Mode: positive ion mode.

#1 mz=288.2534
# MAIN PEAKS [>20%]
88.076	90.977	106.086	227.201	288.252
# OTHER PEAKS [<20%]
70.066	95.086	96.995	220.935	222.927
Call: [M+H]+, C16H33NO3, CCCCCCCCCCCC(=O)N(CCO)CCO, Lauryl diethanolamide [level 2] Chain isomers are possible. tR 11.5 min.
Peak formulas, by exact mass: 288.252 C16H34NO3+ precursor | 227.201 C14H27O2+ (C2H7NO lost) | 106.086 C4H12NO2+ (C12H22O lost) | 95.086 C7H11+ (C9H23NO3 lost) | 88.076 C4H10NO+ | 70.066 C4H8N+

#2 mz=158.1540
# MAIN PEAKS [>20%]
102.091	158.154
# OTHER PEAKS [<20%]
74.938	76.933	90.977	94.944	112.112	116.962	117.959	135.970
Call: Ion C9H20NO+, likely [M+H]+ of C9H19NO; structure open. tR 11.3 min.
Peak formulas, by exact mass: 158.154 C9H20NO+ precursor | 112.112 C7H14N+ (C2H6O lost) | 102.091 C5H12NO+ (C4H8 lost)

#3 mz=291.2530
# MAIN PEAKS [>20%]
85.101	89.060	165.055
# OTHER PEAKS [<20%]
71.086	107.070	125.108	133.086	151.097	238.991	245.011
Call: Ion C16H35O4+, likely [M+H]+ of C16H34O4; structure open. tR 12.4 min.
Ranked candidates for C16H34O4 [M+H]+: 2-[2-(2-decoxyethoxy)ethoxy]ethanol, CCCCCCCCCCOCCOCCOCCO (0.44) | 2-[2-[2-(3-methylnonoxy)ethoxy]ethoxy]ethanol, CCCCCCC(C)CCOCCOCCOCCO (0.03) | not listed (0.53)
Peak formulas, by exact mass: 151.097 C6H15O4+ (C10H20 lost) | 107.070 C4H11O3+ (C12H24O lost) | 85.101 C6H13+ | 71.086 C5H11+

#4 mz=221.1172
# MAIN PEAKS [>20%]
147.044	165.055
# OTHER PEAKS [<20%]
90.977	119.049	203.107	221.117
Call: Composition C13H17O3+; not identified further. tR 11.8 min.
Peak formulas, by exact mass: 221.117 C13H17O3+ precursor | 203.107 C13H15O2+ (H2O lost) | 165.055 C9H9O3+ (C4H8 lost) | 147.044 C9H7O2+ (C4H10O lost) | 119.049 C8H7O+ (C5H10O2 lost)

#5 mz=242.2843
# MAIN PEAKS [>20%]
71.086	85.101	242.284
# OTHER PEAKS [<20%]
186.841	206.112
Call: Composition C16H36N+; not identified further. Class: Organonitrogen compounds. tR 10.5 min.
Peak formulas, by exact mass: 242.284 C16H36N+ precursor | 85.101 C6H13+ (C10H23N lost) | 71.086 C5H11+ (C11H25N lost)

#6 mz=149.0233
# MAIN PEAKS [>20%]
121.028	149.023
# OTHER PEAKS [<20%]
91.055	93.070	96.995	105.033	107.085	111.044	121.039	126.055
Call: Composition C8H5O3+; not identified further. tR 12.7 min.
Peak formulas, by exact mass: 149.023 C8H5O3+ precursor | 121.028 C7H5O2+ (CO lost) | 105.033 C7H5O+ (CO2 lost)

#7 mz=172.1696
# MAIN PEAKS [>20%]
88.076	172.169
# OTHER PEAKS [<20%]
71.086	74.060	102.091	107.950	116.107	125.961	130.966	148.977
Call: Ion C10H22NO+, likely [M+H]+ of C10H21NO; structure open. tR 11.1 min.
Ranked candidates for C10H21NO [M+H]+: Decanamide, CCCCCCCCCC(N)=O (0.12) | N,N-Dimethyloctanamide, CCCCCCCC(=O)N(C)C (0.07) | not listed (0.81)
Peak formulas, by exact mass: 172.169 C10H22NO+ precursor | 116.107 C6H14NO+ (C4H8 lost) | 102.091 C5H12NO+ (C5H10 lost) | 88.076 C4H10NO+ (C6H12 lost) | 74.060 C3H8NO+ (C7H14 lost) | 71.086 C5H11+ (C5H11NO lost)

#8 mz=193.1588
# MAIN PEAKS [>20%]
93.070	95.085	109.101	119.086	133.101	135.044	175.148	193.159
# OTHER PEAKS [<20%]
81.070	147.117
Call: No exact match. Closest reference: 12-Hydroxy lauric acid, O=C(O)CCCCCCCCCCCO ([M+H-2H2O]+ 181.1587), shifted by +12.0000 (+C). Ion formula C13H21O+. Treat the relationship as a lead only. tR 10.5 min.
Peak formulas, by exact mass: 193.159 C13H21O+ precursor | 175.148 C13H19+ (H2O lost) | 147.117 C11H15+ (C2H6O lost) | 133.101 C10H13+ (C3H8O lost) | 119.086 C9H11+ (C4H10O lost) | 109.101 C8H13+ (C5H8O lost) | 95.085 C7H11+ (C6H10O lost) | 93.070 C7H9+ (C6H12O lost) | 81.070 C6H9+ (C7H12O lost)

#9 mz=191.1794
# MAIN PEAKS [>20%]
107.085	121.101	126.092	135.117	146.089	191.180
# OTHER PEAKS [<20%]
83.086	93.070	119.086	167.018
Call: Composition C14H23+; not identified further. tR 11.2 min.
Ranked candidates for C14H24O [M+H-H2O]+: CC(C)=CC1(O)C2(C)CCC(C2)C1(C)C (0.08) | 2-methyl-4-(2,6,6-trimethylcyclohexen-1-yl)but-3-en-2-ol, CC1=C(C=CC(C)(C)O)C(C)(C)CCC1 (0.04) | 1,2,3,3,5,6-hexamethylbicyclo[2.2.2]oct-5-en-2-ol, CC1=C(C)C2(C)CCC1C(C)(C)C2(C)O (0.03) | not listed (0.85)
Peak formulas, by exact mass: 191.180 C14H23+ precursor | 135.117 C10H15+ (C4H8 lost) | 121.101 C9H13+ (C5H10 lost) | 119.086 C9H11+ (C5H12 lost) | 107.085 C8H11+ (C6H12 lost) | 93.070 C7H9+ (C7H14 lost) | 83.086 C6H11+ (C8H12 lost)

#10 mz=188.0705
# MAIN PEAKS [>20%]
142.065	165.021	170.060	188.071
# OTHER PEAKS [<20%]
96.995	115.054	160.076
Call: Composition C11H10NO2+; not identified further. tR 11.0 min.
Peak formulas, by exact mass: 188.071 C11H10NO2+ precursor | 170.060 C11H8NO+ (H2O lost) | 142.065 C10H8N+ (CH2O2 lost) | 115.054 C9H7+ (C2H3NO2 lost)

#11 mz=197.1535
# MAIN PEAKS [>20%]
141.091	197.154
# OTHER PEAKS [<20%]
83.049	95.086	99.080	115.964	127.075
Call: Composition C12H21O2+; not identified further. tR 11.7 min.
Peak formulas, by exact mass: 197.154 C12H21O2+ precursor | 141.091 C8H13O2+ (C4H8 lost) | 95.086 C7H11+ (C5H10O2 lost) | 83.049 C5H7O+ (C7H14O lost)

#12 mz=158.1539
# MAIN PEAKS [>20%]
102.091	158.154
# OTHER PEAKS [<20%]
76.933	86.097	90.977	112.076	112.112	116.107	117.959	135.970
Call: Ion C9H20NO+, likely [M+H]+ of C9H19NO; structure open. tR 12.7 min.
Peak formulas, by exact mass: 158.154 C9H20NO+ precursor | 116.107 C6H14NO+ (C3H6 lost) | 112.112 C7H14N+ (C2H6O lost) | 102.091 C5H12NO+ (C4H8 lost)

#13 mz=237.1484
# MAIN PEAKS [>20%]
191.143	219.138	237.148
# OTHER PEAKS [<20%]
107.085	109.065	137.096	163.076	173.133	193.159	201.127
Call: Ion C14H21O3+, likely [M+H]+ of C14H20O3; structure open. tR 10.7 min.
Peak formulas, by exact mass: 237.148 C14H21O3+ precursor | 219.138 C14H19O2+ (H2O lost) | 201.127 C14H17O+ (2 H2O lost) | 193.159 C13H21O+ (CO2 lost) | 191.143 C13H19O+ (CH2O2 lost) | 173.133 C13H17+ (CH2O2 + H2O lost) | 163.076 C10H11O2+ (C4H10O lost) | 137.096 C9H13O+ (C5H8O2 lost) | 109.065 C7H9O+ (C7H12O2 lost) | 107.085 C8H11+ (C6H10O3 lost)

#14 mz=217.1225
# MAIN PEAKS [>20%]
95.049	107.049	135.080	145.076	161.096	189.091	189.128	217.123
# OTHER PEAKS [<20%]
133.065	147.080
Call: Composition C14H17O2+; not identified further. tR 11.4 min.
Peak formulas, by exact mass: 217.123 C14H17O2+ precursor | 189.128 C13H17O+ (CO lost) | 189.091 C12H13O2+ (C2H4 lost) | 161.096 C11H13O+ (C3H4O lost) | 147.080 C10H11O+ (C4H6O lost) | 135.080 C9H11O+ (C5H6O lost) | 133.065 C9H9O+ (C5H8O lost) | 107.049 C7H7O+ (C7H10O lost) | 95.049 C6H7O+ (C8H10O lost)

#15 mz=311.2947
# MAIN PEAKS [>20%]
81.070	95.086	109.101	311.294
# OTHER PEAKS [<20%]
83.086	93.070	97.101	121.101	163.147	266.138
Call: Ion C20H39O2+, likely [M+H]+ of C20H38O2; structure open. tR 14.1 min.
Ranked candidates for C20H38O2 [M+H]+: oleyl acetate, CCCCCCCCC=CCCCCCCCCOC(C)=O (0.19) | Vaccenyl acetate, CCCCCCC=CCCCCCCCCCCOC(C)=O (0.04) | not listed (0.77)
Peak formulas, by exact mass: 311.294 C20H39O2+ precursor | 121.101 C9H13+ (C11H26O2 lost) | 109.101 C8H13+ | 97.101 C7H13+ | 95.086 C7H11+ | 93.070 C7H9+ | 83.086 C6H11+ | 81.070 C6H9+

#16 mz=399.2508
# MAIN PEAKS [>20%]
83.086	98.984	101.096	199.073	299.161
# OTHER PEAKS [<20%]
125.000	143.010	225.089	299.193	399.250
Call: Level 2: Tri(butoxyethyl)phosphate | C18H39O7P | [M+H]+ | CCCCOCCOP(=O)(OCCOCCCC)OCCOCCCC. tR 12.3 min.
Peak formulas, by exact mass: 399.250 C18H40O7P+ precursor | 299.161 C12H28O6P+ (piece *OP(=O)(OCCOCCCC)OCCOCCCC) | 225.089 C8H18O5P+ (C10H22O2 lost) | 199.073 C6H16O5P+ | 143.010 C2H8O5P+ | 125.000 C2H6O4P+ | 101.096 C6H13O+ (piece *CCOCCCC) | 98.984 H4O4P+ | 83.086 C6H11+

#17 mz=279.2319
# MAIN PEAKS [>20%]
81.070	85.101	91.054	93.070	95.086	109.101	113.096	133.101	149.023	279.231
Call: Composition C18H31O2+; not identified further. tR 11.7 min.
Peak formulas, by exact mass: 279.231 C18H31O2+ precursor | 133.101 C10H13+ (C8H18O2 lost) | 113.096 C7H13O+ (C11H18O lost) | 109.101 C8H13+ (C10H18O2 lost) | 95.086 C7H11+ (C11H20O2 lost) | 93.070 C7H9+ (C11H22O2 lost) | 91.054 C7H7+ (C11H24O2 lost) | 85.101 C6H13+ (C12H18O2 lost) | 81.070 C6H9+ (C12H22O2 lost)

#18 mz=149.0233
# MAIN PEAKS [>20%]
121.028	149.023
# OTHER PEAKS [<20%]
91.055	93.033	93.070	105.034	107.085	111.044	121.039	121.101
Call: Composition C8H5O3+; not identified further. tR 12.3 min.
Peak formulas, by exact mass: 149.023 C8H5O3+ precursor | 121.028 C7H5O2+ (CO lost) | 105.034 C7H5O+ (CO2 lost) | 93.033 C6H5O+ (C2O2 lost)

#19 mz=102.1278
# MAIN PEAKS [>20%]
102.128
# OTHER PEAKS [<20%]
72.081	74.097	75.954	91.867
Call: Ion C6H16N+, likely [M+H]+ of C6H15N; structure open. tR 15.3 min.
Ranked candidates for C6H15N [M+H]+: Triethylamine, CCN(CC)CC (0.49) | hexylamine, CCCCCCN (0.12) | not listed (0.39)
Peak formulas, by exact mass: 102.128 C6H16N+ precursor | 74.097 C4H12N+ (C2H4 lost) | 72.081 C4H10N+ (C2H6 lost)

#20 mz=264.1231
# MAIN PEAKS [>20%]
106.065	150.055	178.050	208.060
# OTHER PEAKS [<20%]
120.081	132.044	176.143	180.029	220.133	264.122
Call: Ion C14H18NO4+, likely [M+H]+ of C14H17NO4; structure open. tR 11.0 min.
Peak formulas, by exact mass: 264.122 C14H18NO4+ precursor | 220.133 C13H18NO2+ (CO2 lost) | 208.060 C10H10NO4+ (C4H8 lost) | 180.029 C8H6NO4+ (C6H12 lost) | 178.050 C9H8NO3+ (C5H10O lost) | 176.143 C12H18N+ (C2O4 lost) | 150.055 C8H8NO2+ (C6H10O2 lost) | 132.044 C8H6NO+ (C6H12O3 lost) | 120.081 C8H10N+ (C6H8O4 lost) | 106.065 C7H8N+ (C7H10O4 lost)

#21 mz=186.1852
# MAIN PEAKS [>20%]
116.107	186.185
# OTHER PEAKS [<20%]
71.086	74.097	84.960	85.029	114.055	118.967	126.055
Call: Ion C11H24NO+, likely [M+H]+ of C11H23NO; structure open. tR 11.6 min.
Ranked candidates for C11H23NO [M+H]+: CCC(C)CNC(=O)C(C)C(C)C (in silico) (0.15) | 3-methyl-N-(2-methylbutyl)pentanamide, CCC(C)CNC(=O)CC(C)CC (0.04) | N-[(2S)-2-methylbutyl]hexanamide, CCCCCC(=O)NCC(C)CC (0.04) | N-pentylhexanamide, CCCCCNC(=O)CCCCC (0.03) | not listed (0.74)
Peak formulas, by exact mass: 186.185 C11H24NO+ precursor | 116.107 C6H14NO+ (C5H10 lost) | 71.086 C5H11+ (C6H13NO lost)

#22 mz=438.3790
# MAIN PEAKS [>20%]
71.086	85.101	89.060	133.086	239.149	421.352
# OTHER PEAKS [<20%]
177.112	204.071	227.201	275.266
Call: Ion C23H52NO6+, likely [M+NH4]+ of C23H48O6; structure open. Class: Organooxygen compounds. tR 13.2 min.
Ranked candidates for C23H48O6 [M+NH4]+: 2-[2-[2-[2-(2-tridecoxyethoxy)ethoxy]ethoxy]ethoxy]ethanol, CCCCCCCCCCCCCOCCOCCOCCOCCOCCO (0.30) | not listed (0.70)
Peak formulas, by exact mass: 421.352 C23H49O6+ (NH3 lost) | 239.149 C10H23O6+ (C13H29N lost) | 227.201 C14H27O2+ | 85.101 C6H13+ | 71.086 C5H11+

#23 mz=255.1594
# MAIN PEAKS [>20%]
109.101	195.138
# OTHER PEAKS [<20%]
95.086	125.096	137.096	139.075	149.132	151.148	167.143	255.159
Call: Composition C14H23O4+; not identified further. tR 10.6 min.
Peak formulas, by exact mass: 255.159 C14H23O4+ precursor | 195.138 C12H19O2+ (C2H4O2 lost) | 167.143 C11H19O+ (C3H4O3 lost) | 151.148 C11H19+ (C3H4O4 lost) | 149.132 C11H17+ (C3H6O4 lost) | 139.075 C8H11O2+ (C6H12O2 lost) | 137.096 C9H13O+ (C5H10O3 lost) | 125.096 C8H13O+ (C6H10O3 lost) | 109.101 C8H13+ (C6H10O4 lost) | 95.086 C7H11+ (C7H12O4 lost)

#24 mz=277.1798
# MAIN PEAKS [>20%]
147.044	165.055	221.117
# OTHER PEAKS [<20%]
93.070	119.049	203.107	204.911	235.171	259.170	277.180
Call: Composition C17H25O3+; not identified further. tR 11.8 min.
Peak formulas, by exact mass: 277.180 C17H25O3+ precursor | 259.170 C17H23O2+ (H2O lost) | 221.117 C13H17O3+ (C4H8 lost) | 203.107 C13H15O2+ (C4H10O lost) | 165.055 C9H9O3+ (C8H16 lost) | 147.044 C9H7O2+ (C8H18O lost) | 119.049 C8H7O+ (C9H18O2 lost)

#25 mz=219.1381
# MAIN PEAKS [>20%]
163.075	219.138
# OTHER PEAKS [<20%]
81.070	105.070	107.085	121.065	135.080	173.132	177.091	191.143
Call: Composition C14H19O2+; not identified further. tR 10.9 min.
Peak formulas, by exact mass: 219.138 C14H19O2+ precursor | 191.143 C13H19O+ (CO lost) | 177.091 C11H13O2+ (C3H6 lost) | 173.132 C13H17+ (CH2O2 lost) | 163.075 C10H11O2+ (C4H8 lost) | 135.080 C9H11O+ (C5H8O lost) | 121.065 C8H9O+ (C6H10O lost) | 107.085 C8H11+ (C6H8O2 lost) | 105.070 C8H9+ (C6H10O2 lost) | 81.070 C6H9+ (C8H10O2 lost)

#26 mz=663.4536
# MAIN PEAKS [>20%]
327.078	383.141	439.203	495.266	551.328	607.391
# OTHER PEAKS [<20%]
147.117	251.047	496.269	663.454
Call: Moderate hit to Tris(2,4-di-tert-butylphenyl)phosphate, CC(C)(C)c1ccc(OP(=O)(Oc2ccc(C(C)(C)C)cc2C(C)(C)C)Oc2ccc(C(C)(C)C)cc2C(C)(C)C)c(C(C)(C)C)c1; C42H63O4P as [M+H]+. The formula is firmer than the structure. tR 13.9 min.
Peak formulas, by exact mass: 663.454 C42H64O4P+ precursor | 607.391 C38H56O4P+ (C4H8 lost) | 551.328 C34H48O4P+ (C8H16 lost) | 495.266 C30H40O4P+ (C12H24 lost) | 439.203 C26H32O4P+ | 383.141 C22H24O4P+ | 327.078 C18H16O4P+

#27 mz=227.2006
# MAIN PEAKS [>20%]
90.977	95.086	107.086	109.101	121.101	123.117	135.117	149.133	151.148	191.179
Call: Ion C14H27O2+, likely [M+H]+ of C14H26O2; structure open. tR 11.3 min.
Peak formulas, by exact mass: 191.179 C14H23+ (2 H2O lost) | 151.148 C11H19+ (C3H8O2 lost) | 149.133 C11H17+ (C3H10O2 lost) | 123.117 C9H15+ (C5H12O2 lost) | 121.101 C9H13+ (C5H14O2 lost) | 109.101 C8H13+ (C6H14O2 lost) | 107.086 C8H11+ (C6H16O2 lost) | 95.086 C7H11+ (C7H16O2 lost)

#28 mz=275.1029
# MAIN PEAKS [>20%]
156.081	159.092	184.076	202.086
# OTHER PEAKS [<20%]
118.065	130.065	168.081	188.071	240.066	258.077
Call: Level 4: C14H14N2O4 | [M+H]+. tR 15.6 min.
Peak formulas, by exact mass: 258.077 C14H12NO4+ (NH3 lost) | 240.066 C14H10NO3+ (H2O + NH3 lost) | 202.086 C12H12NO2+ (C2H3NO2 lost) | 188.071 C11H10NO2+ (C3H5NO2 lost) | 184.076 C12H10NO+ (C2H5NO3 lost) | 168.081 C12H10N+ (C2H5NO4 lost) | 159.092 C10H11N2+ (C4H4O4 lost) | 156.081 C11H10N+ (C3H5NO4 lost) | 130.065 C9H8N+ (C5H7NO4 lost) | 118.065 C8H8N+ (C6H7NO4 lost)

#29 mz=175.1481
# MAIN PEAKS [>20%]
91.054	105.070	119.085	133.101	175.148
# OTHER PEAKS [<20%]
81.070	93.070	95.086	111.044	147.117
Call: Composition C13H19+; not identified further. May be an in-source fragment. tR 10.5 min.
Peak formulas, by exact mass: 175.148 C13H19+ precursor | 147.117 C11H15+ (C2H4 lost) | 133.101 C10H13+ (C3H6 lost) | 119.085 C9H11+ (C4H8 lost) | 105.070 C8H9+ (C5H10 lost) | 95.086 C7H11+ (C6H8 lost) | 93.070 C7H9+ (C6H10 lost) | 91.054 C7H7+ (C6H12 lost) | 81.070 C6H9+ (C7H10 lost)

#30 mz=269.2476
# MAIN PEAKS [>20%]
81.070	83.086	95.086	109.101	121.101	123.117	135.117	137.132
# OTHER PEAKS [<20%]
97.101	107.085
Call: Ion C17H33O2+, likely [M+H]+ of C17H32O2; structure open. tR 12.5 min.
Peak formulas, by exact mass: 137.132 C10H17+ (C7H16O2 lost) | 135.117 C10H15+ (C7H18O2 lost) | 123.117 C9H15+ (C8H18O2 lost) | 121.101 C9H13+ (C8H20O2 lost) | 109.101 C8H13+ (C9H20O2 lost) | 107.085 C8H11+ (C9H22O2 lost) | 97.101 C7H13+ (C10H20O2 lost) | 95.086 C7H11+ (C10H22O2 lost) | 83.086 C6H11+ (C11H22O2 lost) | 81.070 C6H9+ (C11H24O2 lost)

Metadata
MS platform: Q Exactive
Run type: blank
Method: Q Exactive, Scherzo column
Data set: Fungal symbiont annotation validation
Keywords: Fungal symbiont
